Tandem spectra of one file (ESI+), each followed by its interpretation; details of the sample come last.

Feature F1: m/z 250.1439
56.9653:10 59.0494:3 65.0389:15[C5H5+] 79.0545:4 81.0702:2 91.0549:98[C7H7+] 95.0495:3 97.0082:19 119.0496:84[C8H7O+] 120.0236:3 147.0441:100[C9H7O2+] 148.0191:6 148.0473:3 191.0707:70[C11H11O3+ (C3H9N lost)] 204.9689:5
Identity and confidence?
Ion formula C14H20NO3+; adduct and structure open. Class: Cinnamic acids and derivatives. Confidence 1.00. It comes off at 8.2 min.

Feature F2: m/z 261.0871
54.8954:2 55.0547:3 56.9654:6 67.0542:2 74.0241:5[C2H4NO2+] 91.0544:6[C7H7+] 101.9320:3 115.0546:100[C9H7+] 116.0497:19[C8H6N+] 116.0576:6 118.0653:15[C8H8N+] 140.0497:16[C10H6N+] 142.0655:52[C10H8N+] 143.0688:3 145.0764:5[C9H9N2+] 160.0766:4[C10H10NO+] 170.0603:91[C11H8NO+ (C2H5NO3 lost)] 171.0634:4 188.0714:23[C11H10NO2+ (C2H3NO2 lost)]
Best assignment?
Likely formula C13H12N2O4 ([M+H]+, ion C13H13N2O4+). Confidence 0.86. It comes off at 8.5 min.
Structure candidates for C13H12N2O4 [M+H]+, most likely first: O=C(O)C1Cc2c([nH]c3ccccc23)C(C(=O)O)N1 51%; other 49%

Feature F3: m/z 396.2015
55.0547:3 67.0546:3 70.0659:94[C4H8N+] 79.0545:6[C6H7+] 81.0701:3 82.0652:7[C5H8N+] 91.0543:8[C7H7+] 100.0763:100[C5H10NO+] 105.0702:8[C8H9+] 117.0699:2 128.0709:83[C6H10NO2+] 147.1171:3
What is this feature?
Likely formula C20H29NO7 ([M+H]+, ion C20H30NO7+). Confidence 0.91. It comes off at 8.6 min.

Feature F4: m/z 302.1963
55.0426:7 55.0551:10[C4H7+] 68.0498:3[C4H6N+] 70.0659:9[C4H8N+ pyrrolinium (proline/pyrrolidine immonium)] 82.0659:9[C5H8N+] 83.0736:60 84.0767:4 84.0810:22[C5H10N+] 94.0655:2[C6H8N+] 96.0815:5[C6H10N+] 97.0894:7 100.0764:5 110.0969:21[C7H12N+] 111.1000:3 122.0967:12[C8H12N+] 124.1124:57[C8H14N+] 125.1158:9 140.1072:22[C8H14NO+ (*CC1CC[N+]2([O-])CCCC12)] 141.1154:15 158.1178:100[C8H16NO2+ (*OCC1CC[N+]2([O-])CCCC12)] 159.1212:15 302.1964:38[precursor]
Which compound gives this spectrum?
C15H27NO5, seen as [M+H]+. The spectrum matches Trachelanthine, CC(C)C(O)(C(=O)OCC1CC[N+]2([O-])CCCC12)C(C)O (MSI level 2). It comes off at 8.6 min.

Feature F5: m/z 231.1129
50.9650:3 74.0239:14[C2H4NO2+] 81.0701:5 84.9602:3 91.0545:18[C7H7+] 105.0702:3 115.0544:6[C9H7+] 116.0625:5 116.0709:3 117.0574:15[C8H7N+•] 118.0652:16[C8H8N+] 130.0653:48[C9H8N+ indolylmethyl (quinolinium)] 143.0732:100[C10H9N+•] 144.0815:4[C10H10N+ (C3H5NO2 lost)] 146.0603:15[C9H8NO+ (C4H7NO lost)] 154.0653:16[C11H8N+ (C2H7NO2 lost)] 156.0811:14[C11H10N+ (C2H5NO2 lost)] 158.0967:77[C11H12N+ (C2H3NO2 lost)] 167.0734:16[C12H9N+•] 167.0876:3 168.0810:34[C12H10N+ (CH5NO2 lost)] 188.0716:6
Annotation?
[M+H]+ of Tetrahydroharman-3-carboxylic acid (C13H14N2O2); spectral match. CC1NC(C(=O)O)Cc2c1[nH]c1ccccc21. Class: Alkaloids and derivatives > Harmala alkaloids. It comes off at 8.6 min.

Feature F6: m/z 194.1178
53.0392:11[C4H5+] 55.0548:5[C4H7+] 58.0660:23[C3H8N+] 67.0546:12[C5H7+] 67.9248:5 70.9422:12 79.0547:27[C6H7+] 91.0543:14[C7H7+] 93.0704:7[C7H9+] 95.0493:17[C6H7O+ (C5H9NO lost)] 103.0545:7[C8H7+ (C3H9NO2 lost)] 105.0705:21[C8H9+ (C3H7NO2 lost)] 107.0496:100[C7H7O+ (C4H9NO lost)] 107.0860:6[C8H11+ (C3H5NO2 lost)] 108.9613:13 109.9591:59 115.0546:5[C9H7+ (C2H9NO2 lost)] 118.0414:7 135.0442:95[C8H7O2+ (C3H9N lost)] 163.0393:12 171.0266:6 194.1175:22[precursor]
Which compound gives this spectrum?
Ion formula C11H16NO2+; adduct and structure open. Confidence 0.97. It comes off at 8.8 min.

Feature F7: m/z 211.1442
53.0391:3 55.0547:7[C4H7+] 67.0546:7[C5H7+] 70.0654:11[C4H8N+] 72.0811:3 79.0544:8[C6H7+] 81.0701:9[C6H9+] 88.9531:3 91.0549:15[C7H7+] 93.0701:6[C7H9+] 95.0496:3 105.0703:2 106.0652:3 107.0859:6[C8H11+] 115.0543:3 117.0702:9[C9H9+ (C2H10N2O2 lost)] 118.0656:16[C8H8N+ (C3H11NO2 lost)] 119.0736:21[C8H9N+•] 132.0809:13[C9H10N+ (C2H9NO2 lost)] 134.0967:100[C9H12N+ (C2H7NO2 lost)] 135.0999:9 161.1076:19[C10H13N2+ (CH6O2 lost)]
What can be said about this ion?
Likely formula C11H15NO2 ([M+NH4]+, ion C11H19N2O2+). Confidence 0.93. It comes off at 8.9 min.

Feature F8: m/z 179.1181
53.0391:6[C4H5+] 56.9656:84 67.0546:12[C5H7+] 70.0654:10[C4H8N+] 79.0544:36[C6H7+] 81.0701:9[C6H9+ (C4H6N2O lost)] 91.0549:58[C7H7+ (C3H8N2O lost)] 93.0700:8[C7H9+ (C3H6N2O lost)] 95.0495:14[C6H7O+ (C4H8N2 lost)] 97.0079:36 105.0339:8[C7H5O+ (C3H10N2 lost)] 105.0700:11[C8H9+ (C2H6N2O lost)] 115.0537:7[C9H7+ (CH8N2O lost)] 117.0699:8[C9H9+ (CH6N2O lost)] 118.0651:25[C8H8N+ (C2H7NO lost)] 119.0734:12[C8H9N+•] 132.0810:9[C9H10N+ (CH5NO lost)] 134.0967:100[C9H12N+ (CH3NO lost)] 136.0217:7 136.0552:7 138.0342:26 161.1076:9[C10H13N2+ (H2O lost)]
Annotation?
Ion formula C10H15N2O+; adduct and structure open. Confidence 1.00. It comes off at 8.9 min.

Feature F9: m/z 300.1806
55.0549:8[C4H7+] 57.0706:6[C4H9+] 67.0545:8[C5H7+] 70.0657:9[C4H8N+] 79.0549:8[C6H7+] 80.0503:48[C5H6N+] 86.0602:28[C4H8NO+] 94.0658:8[C6H8N+] 96.0809:10[C6H10N+] 108.0811:10[C7H10N+] 110.0604:8[C6H8NO+] 110.0967:11[C7H12N+] 111.0677:8 120.0809:58[C8H10N+] 122.0968:72[C8H12N+] 124.0765:10[C7H10NO+] 126.0913:8[C7H12NO+] 138.0915:31[C8H12NO+] 139.0993:49 156.1024:100[C8H14NO2+] 171.2154:7 300.1805:79[precursor]
What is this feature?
Ion formula C15H26NO5+; adduct and structure open. Confidence 1.00. It comes off at 9.3 min.

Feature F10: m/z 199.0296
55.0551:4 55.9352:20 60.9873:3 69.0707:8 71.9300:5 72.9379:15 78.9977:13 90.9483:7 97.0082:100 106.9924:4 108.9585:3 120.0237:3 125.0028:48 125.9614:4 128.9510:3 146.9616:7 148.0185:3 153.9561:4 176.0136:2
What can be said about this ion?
No annotation. It comes off at 9.3 min.

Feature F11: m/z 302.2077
55.0551:17[C4H7+] 57.0578:4 72.0815:100[C4H10N+] 73.0846:2 86.0967:5[C5H12N+] 143.1183:15[C7H15N2O+]
Best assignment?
Likely formula C14H27N3O4 ([M+H]+, ion C14H28N3O4+). Confidence 1.00. It comes off at 9.5 min.

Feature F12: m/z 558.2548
68.0501:3 70.0659:97[C4H8N+] 81.0704:3 82.0654:11[C5H8N+] 84.0810:3 85.0291:4 86.0964:3 91.0544:6[C7H7+] 91.8578:3 98.0603:4 100.0762:100[C5H10NO+] 101.0793:4 105.0700:7[C8H9+] 116.0006:3 128.0708:73[C6H10NO2+] 147.1172:4[C11H15+] 264.9798:3 270.8816:3 317.9007:3 332.1855:14[C19H26NO4+] 378.1898:7 412.9067:3
What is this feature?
Likely formula C26H39NO12 ([M+H]+, ion C26H40NO12+). Confidence 0.95. It comes off at 9.7 min.

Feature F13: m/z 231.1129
55.0548:11 56.9655:7 60.0667:6 61.8917:6 74.0240:10[C2H4NO2+] 74.0968:13 91.0544:9[C7H7+] 105.9635:12 111.0447:7 115.0544:12[C9H7+] 117.0575:16[C8H7N+•] 118.0657:9[C8H8N+] 130.0652:47[C9H8N+] 143.0730:99[C10H9N+•] 154.0652:11[C11H8N+ (C2H7NO2 lost)] 156.0810:16[C11H10N+ (C2H5NO2 lost)] 158.0969:100[C11H12N+ (C2H3NO2 lost)] 167.0731:17[C12H9N+•] 168.0811:34[C12H10N+ (CH5NO2 lost)] 188.0721:10
Which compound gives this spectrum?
C13H14N2O2, [M+H]+: Tetrahydroharman-3-carboxylic acid or an isomer (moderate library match). CC1NC(C(=O)O)Cc2c1[nH]c1ccccc21. It comes off at 10.1 min.

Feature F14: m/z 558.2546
69.0339:4 70.0659:100[C4H8N+] 71.0692:6 79.0550:6[C6H7+] 82.0658:7[C5H8N+] 85.0285:3 91.0548:11[C7H7+] 93.0703:3 100.0762:99[C5H10NO+] 101.0792:8 105.0704:13[C8H9+] 119.0857:4 128.0709:83[C6H10NO2+] 129.0753:6 147.1169:3 332.1872:6[C19H26NO4+] 378.1913:4
Annotation?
Likely formula C26H39NO12 ([M+H]+, ion C26H40NO12+). Class: Prenol lipids. Confidence 0.95. It comes off at 10.2 min.

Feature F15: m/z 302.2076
55.0551:35[C4H7+] 57.0578:3 60.0672:2 72.0816:100[C4H10N+] 86.0972:22[C5H12N+] 132.1021:4[C6H14NO2+] 143.1181:3 299.1895:2
What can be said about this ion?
Likely formula C14H27N3O4 ([M+H]+, ion C14H28N3O4+). Class: Polypeptides. Confidence 1.00. It comes off at 10.3 min.

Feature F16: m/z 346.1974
55.0551:40[C4H7+] 57.0577:5 70.0560:4 72.0815:100[C4H10N+] 86.0966:10[C5H12N+] 87.9480:4 88.0394:5[C3H6NO2+] 95.9126:5 126.9690:4 148.1738:4
What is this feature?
Likely formula C15H27N3O6 ([M+H]+, ion C15H28N3O6+). Confidence 0.94. It comes off at 10.4 min.

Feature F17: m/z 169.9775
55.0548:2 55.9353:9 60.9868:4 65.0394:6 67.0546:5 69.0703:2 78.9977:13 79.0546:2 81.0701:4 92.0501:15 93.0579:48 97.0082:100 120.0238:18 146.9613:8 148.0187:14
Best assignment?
Unassigned. It comes off at 10.5 min.

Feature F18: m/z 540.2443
53.0396:3 55.0552:3 67.0550:2 68.0502:4 69.0343:5[C4H5O+] 70.0659:97[C4H8N+] 79.0550:6[C6H7+] 81.0706:3 82.0658:9[C5H8N+] 84.0814:3 85.0290:3 91.0549:11[C7H7+] 93.0704:4 95.0497:2 100.0763:100[C5H10NO+] 105.0703:12[C8H9+] 117.0704:3 119.0858:4 128.0709:92[C6H10NO2+] 147.1168:5[C11H15+] 332.1858:8[C19H26NO4+] 378.1912:7[C20H28NO6+]
Identity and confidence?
Likely formula C26H37NO11 ([M+H]+, ion C26H38NO11+). Class: Prenol lipids. Confidence 0.99. It comes off at 10.5 min.
Structure candidates for C26H37NO11 [M+H]+, most likely first: C=C1CC(O)C2C(CN3CCCC3C(=O)O)C(=O)OC2C2C(=C)C(OC3OC(CO)C(O)C(O)C3O)CC12 21%; CC1=CC2OC(=O)C(CN3CCCC3C(=O)O)C2CCC(C(=O)OC2OC(CO)C(O)C(O)C2O)=CCC1 (in silico) 3%; other 76%

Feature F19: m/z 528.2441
53.0027:6[C3HO+] 53.0393:4[C4H5+] 67.0547:4[C5H7+] 68.0499:20[C4H6N+] 69.0342:41[C4H5O+] 70.0659:100[C4H8N+] 79.0548:10[C6H7+] 80.0499:6[C5H6N+] 86.0604:5[C4H8NO+] 87.0448:58[C4H7O2+] 91.0549:36[C7H7+] 98.0607:79[C5H8NO+] 105.0702:32[C8H9+] 116.0710:30[C5H10NO2+] 119.0858:7[C9H11+] 128.0625:7 136.0760:7[C8H10NO+] 143.0846:5 154.0861:5[C8H12NO2+] 212.0917:5[C10H14NO4+] 366.1913:29[C19H28NO6+] 367.1948:14
Identity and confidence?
Likely formula C25H37NO11 ([M+H]+, ion C25H38NO11+). Confidence 0.93. It comes off at 11.0 min.
Structure candidates for C25H37NO11 [M+H]+, most likely first: C=C1CC(O)C2C(CNCCCC(=O)OC3OC(CO)C(O)C(O)C3O)C(=O)OC2C2C(=C)C(O)CC12 (in silico) 9%; C=C1CC(OC2OC(CO)C(O)C(O)C2O)C2C(CNCCCC(=O)O)C(=O)OC2C2C(=C)C(O)CC12 (in silico) 4%; other 87%

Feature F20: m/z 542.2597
55.0551:39[C4H7+] 56.0499:16[C3H6N+] 67.0546:15[C5H7+] 69.0339:5[C4H5O+] 72.0810:19[C4H10N+] 79.0546:13[C6H7+] 81.0701:5[C6H9+] 82.0654:4[C5H8N+] 84.0815:100[C5H10N+] 85.0287:5[C4H5O2+] 91.0548:37[C7H7+] 93.0705:12[C7H9+] 102.0918:31[C5H12NO+] 103.0545:4[C8H7+] 105.0703:32[C8H9+] 117.0700:6[C9H9+] 119.0857:15[C9H11+] 129.0707:4[C10H9+] 130.0864:44[C6H12NO2+] 147.1170:19[C11H15+] 334.2012:7[C19H28NO4+] 341.7068:4
What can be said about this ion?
Ion formula C26H40NO11+; adduct and structure open. Confidence 0.93. It comes off at 12.0 min.

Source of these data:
MS platform: Thermo-Fisher Q-Orbitrap MS/MS
Preparation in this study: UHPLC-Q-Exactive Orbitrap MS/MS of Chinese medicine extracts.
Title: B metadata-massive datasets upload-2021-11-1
